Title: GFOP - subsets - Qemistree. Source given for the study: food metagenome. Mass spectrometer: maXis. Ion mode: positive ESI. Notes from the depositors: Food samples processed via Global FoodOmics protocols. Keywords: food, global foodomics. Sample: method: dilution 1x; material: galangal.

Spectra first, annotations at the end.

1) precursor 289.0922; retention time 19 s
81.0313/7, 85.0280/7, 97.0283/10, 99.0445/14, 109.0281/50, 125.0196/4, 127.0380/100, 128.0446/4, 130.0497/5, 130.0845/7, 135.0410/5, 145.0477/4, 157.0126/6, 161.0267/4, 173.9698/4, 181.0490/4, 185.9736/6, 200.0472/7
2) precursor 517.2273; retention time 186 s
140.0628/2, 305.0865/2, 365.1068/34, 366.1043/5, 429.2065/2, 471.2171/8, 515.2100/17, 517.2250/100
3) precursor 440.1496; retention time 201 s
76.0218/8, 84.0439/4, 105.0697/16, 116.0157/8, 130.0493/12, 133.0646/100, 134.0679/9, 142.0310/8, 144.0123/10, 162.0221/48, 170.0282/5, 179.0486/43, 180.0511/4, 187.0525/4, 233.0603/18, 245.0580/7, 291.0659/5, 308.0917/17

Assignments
1 (289.0922): Composition C12H17O8+; not identified further.
Peak assignments: 157.0126 C6H5O5+ (loss of C6H12O3); 127.0380 C6H7O3+ (loss of C6H10O5); 109.0281 C6H5O2+ (loss of C6H12O6); 99.0445 C5H7O2+ (loss of C7H10O6); 97.0283 C5H5O2+ (loss of C7H12O6); 85.0280 C4H5O2+
2 (517.2273): Ion C22H38NaO12+, likely [M+Na]+ of C22H38O12; structure open.
Peak assignments: 517.2250 precursor; 365.1068 C14H21O11+ (loss of C8H17NaO); 305.0865 C12H17O9+
3 (440.1496): Ion C19H26N3O7S+, likely [M+H]+ of C19H25N3O7S; structure open. Likely class: Carboxylic acids and derivatives.
Ranked candidates for C19H25N3O7S [M+H]+: 18% O=C(O)CNC(=O)C(CS)NC(=O)CCC(NCC=Cc1ccc(O)cc1)C(=O)O (in silico); 13% NC(CCC(=O)NC(CSC(CC=O)c1ccccc1)C(=O)NCC(=O)O)C(=O)O; 9% NC(CCC(=O)NC(CSCC=Cc1ccc(O)cc1)C(=O)NCC(=O)O)C(=O)O; 60% other
Peak assignments: 291.0659 C18H11O4+ (loss of CH15N3O3S); 245.0580 C9H13N2O4S+ (loss of C10H13NO3); 233.0603 C16H9O2+; 162.0221 C5H8NO3S+; 142.0310 C6H8NOS+; 133.0646 C9H9O+; 130.0493 C5H8NO3+; 116.0157 C4H6NOS+; 105.0697 C8H9+; 76.0218 C2H6NS+
